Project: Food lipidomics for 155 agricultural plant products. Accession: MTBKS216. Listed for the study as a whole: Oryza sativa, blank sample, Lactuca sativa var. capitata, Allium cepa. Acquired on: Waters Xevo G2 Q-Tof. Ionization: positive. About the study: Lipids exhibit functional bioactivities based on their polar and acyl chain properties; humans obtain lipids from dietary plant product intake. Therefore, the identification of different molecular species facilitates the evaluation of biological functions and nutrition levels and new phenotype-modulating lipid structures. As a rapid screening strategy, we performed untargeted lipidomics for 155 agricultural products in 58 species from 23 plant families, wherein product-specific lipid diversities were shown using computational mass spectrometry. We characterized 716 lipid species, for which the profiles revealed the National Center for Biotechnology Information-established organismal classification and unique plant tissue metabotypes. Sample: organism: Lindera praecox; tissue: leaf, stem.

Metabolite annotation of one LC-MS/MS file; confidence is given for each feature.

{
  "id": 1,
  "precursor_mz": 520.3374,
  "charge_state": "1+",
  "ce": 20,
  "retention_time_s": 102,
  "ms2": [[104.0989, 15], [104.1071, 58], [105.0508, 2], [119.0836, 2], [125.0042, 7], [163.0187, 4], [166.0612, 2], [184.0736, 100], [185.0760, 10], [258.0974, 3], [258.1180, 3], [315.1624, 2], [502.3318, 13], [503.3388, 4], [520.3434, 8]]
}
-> [M+H]+ of LPC 18:2, C26H50NO7P (rule-based lipid annotation).
Peak formulas, by exact mass: 104.1071 = C5H14NO+ | 184.0736 = C5H15NO4P+ | 502.3318 = C26H49NO6P+ loss of H2O | 520.3434 = C26H51NO7P+ (precursor)

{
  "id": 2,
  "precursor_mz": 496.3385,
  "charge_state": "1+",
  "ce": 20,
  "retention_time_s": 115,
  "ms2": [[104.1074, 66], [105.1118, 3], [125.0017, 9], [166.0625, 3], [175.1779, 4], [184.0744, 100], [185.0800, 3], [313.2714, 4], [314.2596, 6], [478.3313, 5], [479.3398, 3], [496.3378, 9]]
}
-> Level 3: LPC 16:0 | C24H50NO7P | [M+H]+.
Peak formulas, by exact mass: 104.1074 = C5H14NO+ | 184.0744 = C5H15NO4P+ | 478.3313 = C24H49NO6P+ loss of H2O | 496.3378 = C24H51NO7P+ (precursor)

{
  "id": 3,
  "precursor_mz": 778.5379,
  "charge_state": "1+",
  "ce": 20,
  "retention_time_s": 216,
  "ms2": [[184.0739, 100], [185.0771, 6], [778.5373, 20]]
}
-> C44H77NO8P+; most likely C44H76NO8P as [M+H]+. No structure assigned. Likely class: Glycerophospholipids. (p = 0.96).
Peak formulas, by exact mass: 184.0739 = C5H15NO4P+ | 778.5373 = C44H77NO8P+ (precursor)

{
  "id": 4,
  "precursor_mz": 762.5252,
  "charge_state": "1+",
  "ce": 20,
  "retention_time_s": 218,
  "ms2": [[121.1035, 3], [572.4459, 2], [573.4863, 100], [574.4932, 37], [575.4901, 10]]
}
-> The ion is C40H77NO10P+. Likely class: Glycerophospholipids. (p = 0.98).
Peak formulas, by exact mass: 573.4863 = C37H65O4+ loss of C3H12NO6P | 574.4932 = C33H69NO4P+ loss of C7H8O6

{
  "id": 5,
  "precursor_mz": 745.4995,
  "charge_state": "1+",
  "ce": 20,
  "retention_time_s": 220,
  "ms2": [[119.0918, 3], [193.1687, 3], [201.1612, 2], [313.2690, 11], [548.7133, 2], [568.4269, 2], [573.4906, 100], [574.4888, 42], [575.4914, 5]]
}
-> C40H74O10P+; most likely C40H73O10P as [M+H]+. No structure assigned. Likely class: Glycerophospholipids. (p = 0.97).
Peak formulas, by exact mass: 573.4906 = C37H65O4+ loss of C3H9O6P

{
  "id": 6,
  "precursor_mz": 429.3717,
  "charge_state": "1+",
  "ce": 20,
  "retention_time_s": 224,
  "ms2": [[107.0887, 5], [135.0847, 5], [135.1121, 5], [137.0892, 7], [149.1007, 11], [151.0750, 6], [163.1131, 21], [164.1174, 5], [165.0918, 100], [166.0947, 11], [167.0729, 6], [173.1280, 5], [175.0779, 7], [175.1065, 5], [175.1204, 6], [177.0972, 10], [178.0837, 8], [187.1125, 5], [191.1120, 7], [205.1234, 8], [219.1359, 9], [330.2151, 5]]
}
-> The ion is C29H49O2+. (p = 0.96).
Peak formulas, by exact mass: 151.0750 = C9H11O2+ | 165.0918 = C10H13O2+ | 187.1125 = C13H15O+ | 205.1234 = C13H17O2+

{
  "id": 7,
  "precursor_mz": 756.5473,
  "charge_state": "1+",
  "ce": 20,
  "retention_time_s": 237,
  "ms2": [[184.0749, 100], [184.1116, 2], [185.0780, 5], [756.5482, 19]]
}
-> C42H79NO8P+; most likely C42H78NO8P as [M+H]+. No structure assigned. Likely class: Glycerophospholipids. (p = 0.98).
Peak formulas, by exact mass: 184.0749 = C12H10NO+ | 756.5482 = C42H79NO8P+ (precursor)

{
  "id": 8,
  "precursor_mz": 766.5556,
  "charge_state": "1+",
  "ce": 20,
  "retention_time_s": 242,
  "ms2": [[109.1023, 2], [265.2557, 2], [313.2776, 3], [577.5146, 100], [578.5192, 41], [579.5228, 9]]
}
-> PG 34:1, C40H77O10P, [M+NH4]+; phosphatidylglycerol (or its isomer BMP) by its class-specific fragments.

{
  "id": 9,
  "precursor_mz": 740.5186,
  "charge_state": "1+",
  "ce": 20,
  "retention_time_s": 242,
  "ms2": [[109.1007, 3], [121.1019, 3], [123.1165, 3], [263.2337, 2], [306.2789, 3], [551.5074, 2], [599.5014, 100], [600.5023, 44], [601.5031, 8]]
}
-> PE 36:4, C41H74NO8P, [M+H]+; phosphatidylethanolamine by its class-specific fragments. Only the total of carbons and double bonds is known.
Peak formulas, by exact mass: 599.5014 = C39H67O4+ loss of C2H8NO4P

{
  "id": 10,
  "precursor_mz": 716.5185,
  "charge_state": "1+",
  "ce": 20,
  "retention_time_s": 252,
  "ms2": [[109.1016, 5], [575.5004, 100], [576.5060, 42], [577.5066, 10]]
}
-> phosphatidylethanolamine; PE 34:2; C39H74NO8P; [M+H]+.
Peak formulas, by exact mass: 109.1016 = C8H13+ | 575.5004 = C37H67O4+ loss of C2H8NO4P

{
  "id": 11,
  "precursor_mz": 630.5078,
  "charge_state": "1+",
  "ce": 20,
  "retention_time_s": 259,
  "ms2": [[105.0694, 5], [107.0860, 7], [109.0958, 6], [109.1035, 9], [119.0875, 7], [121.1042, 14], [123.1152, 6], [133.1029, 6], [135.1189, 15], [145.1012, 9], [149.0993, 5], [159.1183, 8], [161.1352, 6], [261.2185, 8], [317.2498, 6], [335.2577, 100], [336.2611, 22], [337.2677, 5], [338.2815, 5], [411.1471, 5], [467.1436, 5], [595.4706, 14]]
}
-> DG 18:3_18:3, C39H64O5, [M+NH4]+; diacylglycerol by its class-specific fragments. Double-bond positions are not determined.
Peak formulas, by exact mass: 105.0694 = C8H9+ | 107.0860 = C8H11+ | 145.1012 = C11H13+ | 335.2577 = C21H35O3+ | 595.4706 = C39H63O4+ loss of H2O + NH3

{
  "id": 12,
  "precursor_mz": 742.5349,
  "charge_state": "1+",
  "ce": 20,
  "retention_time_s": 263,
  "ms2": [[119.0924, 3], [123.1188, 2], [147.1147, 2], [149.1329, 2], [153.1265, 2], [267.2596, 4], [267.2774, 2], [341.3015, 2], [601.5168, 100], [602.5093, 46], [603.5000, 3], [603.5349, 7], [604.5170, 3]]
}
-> phosphatidylethanolamine; PE 36:3; C41H76NO8P; [M+H]+. Only the total of carbons and double bonds is known.
Peak formulas, by exact mass: 601.5168 = C39H69O4+ loss of C2H8NO4P | 603.5349 = C39H71O4+ loss of C2H6NO4P

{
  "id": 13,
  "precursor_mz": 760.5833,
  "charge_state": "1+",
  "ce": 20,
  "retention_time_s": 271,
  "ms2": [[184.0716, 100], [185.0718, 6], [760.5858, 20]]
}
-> [M+H]+ of PC 34:1, C42H82NO8P (rule-based lipid annotation).

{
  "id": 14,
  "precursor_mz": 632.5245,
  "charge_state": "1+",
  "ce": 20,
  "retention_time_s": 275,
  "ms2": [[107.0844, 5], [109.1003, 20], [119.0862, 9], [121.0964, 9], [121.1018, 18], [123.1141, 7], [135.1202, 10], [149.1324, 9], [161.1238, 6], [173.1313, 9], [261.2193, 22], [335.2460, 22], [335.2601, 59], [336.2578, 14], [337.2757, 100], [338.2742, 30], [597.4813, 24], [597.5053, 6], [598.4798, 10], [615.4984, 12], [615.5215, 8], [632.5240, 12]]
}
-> The ion is C39H70NO5+. Likely class: Glycerolipids. (p = 0.99).
Peak formulas, by exact mass: 109.1003 = C8H13+ | 119.0862 = C9H11+ | 149.1324 = C11H17+ | 335.2460 = C20H33NO3+• | 337.2757 = C21H37O3+ | 598.4798 = C38H64NO4+ loss of CH6O | 615.4984 = C39H67O5+ loss of NH3 | 632.5240 = C39H70NO5+ (precursor)

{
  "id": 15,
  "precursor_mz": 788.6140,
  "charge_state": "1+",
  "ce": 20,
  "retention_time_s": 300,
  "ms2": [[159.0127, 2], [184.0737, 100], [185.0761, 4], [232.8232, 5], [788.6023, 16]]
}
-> Level 3: PC 36:1 | C44H86NO8P | [M+H]+.
Peak formulas, by exact mass: 184.0737 = C5H15NO4P+

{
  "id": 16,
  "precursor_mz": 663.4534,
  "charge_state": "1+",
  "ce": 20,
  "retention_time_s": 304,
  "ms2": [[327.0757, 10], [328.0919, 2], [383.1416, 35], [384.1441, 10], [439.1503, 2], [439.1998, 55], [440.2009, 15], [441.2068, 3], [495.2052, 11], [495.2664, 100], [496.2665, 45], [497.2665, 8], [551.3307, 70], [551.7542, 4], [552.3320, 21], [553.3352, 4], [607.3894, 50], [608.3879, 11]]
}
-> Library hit: Tris(2,4-di-tert-butylphenyl)phosphate; C42H63O4P; [M+H]+; CC(C)(C)c1ccc(OP(=O)(Oc2ccc(C(C)(C)C)cc2C(C)(C)C)Oc2ccc(C(C)(C)C)cc2C(C)(C)C)c(C(C)(C)C)c1.
Peak formulas, by exact mass: 383.1416 = C22H24O4P+ | 495.2664 = C30H40O4P+ loss of C12H24 | 551.3307 = C34H48O4P+ loss of C8H16 | 607.3894 = C38H56O4P+ loss of C4H8

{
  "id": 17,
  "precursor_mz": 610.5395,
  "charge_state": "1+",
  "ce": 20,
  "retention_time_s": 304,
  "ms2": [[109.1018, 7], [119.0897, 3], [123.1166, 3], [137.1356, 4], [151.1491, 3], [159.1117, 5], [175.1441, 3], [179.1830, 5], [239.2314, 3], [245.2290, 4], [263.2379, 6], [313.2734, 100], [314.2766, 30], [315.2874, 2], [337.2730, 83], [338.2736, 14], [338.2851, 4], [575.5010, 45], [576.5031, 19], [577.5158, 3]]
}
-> Level 3: DG 16:0_18:2 | C37H68O5 | [M+NH4]+.
Peak formulas, by exact mass: 109.1018 = C8H13+ | 263.2379 = C18H31O+ | 313.2734 = C19H37O3+ | 337.2730 = C21H37O3+ | 575.5010 = C37H67O4+ loss of H2O + NH3

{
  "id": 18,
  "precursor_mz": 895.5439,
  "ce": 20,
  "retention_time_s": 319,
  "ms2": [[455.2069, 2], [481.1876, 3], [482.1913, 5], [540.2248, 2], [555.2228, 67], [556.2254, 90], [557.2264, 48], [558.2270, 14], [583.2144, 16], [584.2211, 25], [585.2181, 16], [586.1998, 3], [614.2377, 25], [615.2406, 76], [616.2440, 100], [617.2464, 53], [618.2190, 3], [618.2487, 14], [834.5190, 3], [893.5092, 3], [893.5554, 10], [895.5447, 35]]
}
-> No confident match or formula.

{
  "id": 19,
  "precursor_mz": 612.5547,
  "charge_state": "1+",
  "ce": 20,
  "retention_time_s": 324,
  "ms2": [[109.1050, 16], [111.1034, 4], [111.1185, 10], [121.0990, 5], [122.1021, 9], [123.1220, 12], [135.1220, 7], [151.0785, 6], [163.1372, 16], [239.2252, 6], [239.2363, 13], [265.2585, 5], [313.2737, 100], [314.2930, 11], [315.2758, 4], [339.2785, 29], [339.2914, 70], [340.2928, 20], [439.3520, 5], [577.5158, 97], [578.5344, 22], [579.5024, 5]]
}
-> The ion is C37H74NO5+. (p = 1.00).
Peak formulas, by exact mass: 239.2363 = C16H31O+ | 313.2737 = C19H37O3+ | 339.2914 = C21H39O3+ | 577.5158 = C37H69O4+ loss of H2O + NH3

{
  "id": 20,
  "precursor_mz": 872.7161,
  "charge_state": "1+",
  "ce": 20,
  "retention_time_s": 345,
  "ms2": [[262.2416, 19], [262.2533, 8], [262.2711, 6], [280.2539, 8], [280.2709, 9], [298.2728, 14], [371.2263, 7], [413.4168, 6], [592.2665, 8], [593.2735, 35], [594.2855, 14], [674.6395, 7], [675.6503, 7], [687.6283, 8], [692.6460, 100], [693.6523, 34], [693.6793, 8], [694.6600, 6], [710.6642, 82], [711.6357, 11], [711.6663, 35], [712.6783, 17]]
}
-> C50H98NO10+; most likely C50H97NO10 as [M+H]+. No structure assigned. Likely class: Sphingolipids. (p = 0.94).
Peak formulas, by exact mass: 262.2533 = C18H32N+ | 298.2728 = C18H36NO2+ | 371.2263 = C16H35O9+ | 413.4168 = C30H53+ | 692.6460 = C48H84O2+• | 710.6642 = C44H88NO5+ loss of C6H10O5 | 712.6783 = C44H90NO5+ loss of C6H8O5

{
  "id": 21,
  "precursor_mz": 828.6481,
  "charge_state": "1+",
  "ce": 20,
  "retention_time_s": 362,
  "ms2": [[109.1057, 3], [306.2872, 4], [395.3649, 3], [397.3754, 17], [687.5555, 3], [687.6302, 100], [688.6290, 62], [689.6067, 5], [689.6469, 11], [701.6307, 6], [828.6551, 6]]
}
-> Level 3: PE 42:2 | C47H90NO8P | [M+H]+.
Peak formulas, by exact mass: 687.6302 = C45H83O4+ loss of C2H8NO4P | 689.6067 = C44H81O5+ loss of C3H10NO3P | 689.6469 = C45H85O4+ loss of C2H6NO4P | 828.6551 = C47H91NO8P+ (precursor)

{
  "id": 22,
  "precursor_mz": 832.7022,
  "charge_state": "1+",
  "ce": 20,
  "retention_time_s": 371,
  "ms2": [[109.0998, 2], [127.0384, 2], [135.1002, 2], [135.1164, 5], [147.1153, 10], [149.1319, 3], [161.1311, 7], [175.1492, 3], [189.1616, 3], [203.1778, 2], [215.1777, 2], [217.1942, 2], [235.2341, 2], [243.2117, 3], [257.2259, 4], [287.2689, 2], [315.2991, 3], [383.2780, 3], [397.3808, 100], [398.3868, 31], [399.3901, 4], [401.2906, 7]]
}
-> C51H90O7, seen as [M+NH4]+. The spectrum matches Sitoindoside I, CCCCCCCCCCCCCCCC(=O)OCC1OC(OC2CCC3(C)C(=CCC4C3CCC3(C)C(C(C)CCC(CC)C(C)C)CCC43)C2)C(O)C(O)C1O (MSI level 2). The spectrum does not place double bonds or branches.
Peak formulas, by exact mass: 127.0384 = C6H7O3+ | 135.1164 = C10H15+ | 149.1319 = C11H17+ | 175.1492 = C13H19+ | 217.1942 = C16H25+ | 243.2117 = C18H27+ | 257.2259 = C19H29+ | 383.2780 = C22H39O5+ | 397.3808 = C29H49+ | 401.2906 = C22H41O6+

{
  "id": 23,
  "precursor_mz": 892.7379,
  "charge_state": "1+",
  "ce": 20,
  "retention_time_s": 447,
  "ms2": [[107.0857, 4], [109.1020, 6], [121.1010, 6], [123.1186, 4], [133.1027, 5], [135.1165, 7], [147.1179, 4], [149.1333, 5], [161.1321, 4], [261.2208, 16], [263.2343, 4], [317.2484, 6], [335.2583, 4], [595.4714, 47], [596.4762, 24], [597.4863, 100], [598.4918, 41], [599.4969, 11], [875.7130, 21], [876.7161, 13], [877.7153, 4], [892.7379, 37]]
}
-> triacylglycerol; TG 54:8; C57H94O6; [M+NH4]+. Only the total of carbons and double bonds is known.
Peak formulas, by exact mass: 109.1020 = C8H13+ | 135.1165 = C10H15+ | 149.1333 = C11H17+ | 161.1321 = C12H17+ | 261.2208 = C18H29O+ | 317.2484 = C21H33O2+ | 335.2583 = C21H35O3+ | 595.4714 = C39H63O4+ | 596.4762 = C39H64O4+• | 597.4863 = C39H65O4+ | 875.7130 = C57H95O6+ loss of NH3 | 876.7161 = C57H96O6+• | 892.7379 = C57H98NO6+ (precursor)

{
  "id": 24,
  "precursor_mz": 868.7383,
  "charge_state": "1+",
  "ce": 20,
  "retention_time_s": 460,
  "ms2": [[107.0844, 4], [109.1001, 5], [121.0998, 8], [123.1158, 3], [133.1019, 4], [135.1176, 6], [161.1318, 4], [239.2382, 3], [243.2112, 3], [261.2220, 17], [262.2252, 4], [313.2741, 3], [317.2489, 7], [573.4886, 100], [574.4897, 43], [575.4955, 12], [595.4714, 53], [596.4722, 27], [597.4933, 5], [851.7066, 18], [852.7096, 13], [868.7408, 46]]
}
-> [M+NH4]+ of TG 52:6, C55H94O6 (rule-based lipid annotation).
Peak formulas, by exact mass: 135.1176 = C10H15+ | 161.1318 = C12H17+ | 261.2220 = C18H29O+ | 317.2489 = C21H33O2+ | 573.4886 = C37H65O4+ | 595.4714 = C39H63O4+ | 852.7096 = C54H94NO6+ loss of CH4 | 868.7408 = C55H98NO6+ (precursor)

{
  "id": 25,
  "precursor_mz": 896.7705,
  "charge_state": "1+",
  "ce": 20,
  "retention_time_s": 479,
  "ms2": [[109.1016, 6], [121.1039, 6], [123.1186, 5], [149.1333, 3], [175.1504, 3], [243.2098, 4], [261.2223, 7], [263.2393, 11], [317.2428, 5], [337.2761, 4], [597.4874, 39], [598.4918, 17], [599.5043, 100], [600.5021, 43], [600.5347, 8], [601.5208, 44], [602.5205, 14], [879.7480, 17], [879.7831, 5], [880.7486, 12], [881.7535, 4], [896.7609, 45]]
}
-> The ion is C57H102NO6+. Likely class: Glycerolipids. (p = 1.00).
Peak formulas, by exact mass: 109.1016 = C8H13+ | 243.2098 = C18H27+ | 261.2223 = C18H29O+ | 597.4874 = C39H65O4+ | 599.5043 = C39H67O4+ | 600.5021 = C38H66NO4+ | 600.5347 = C39H70NO3+ | 601.5208 = C39H69O4+ | 879.7480 = C57H99O6+ loss of NH3 | 880.7486 = C57H100O6+• | 896.7609 = C57H102NO6+ (precursor)
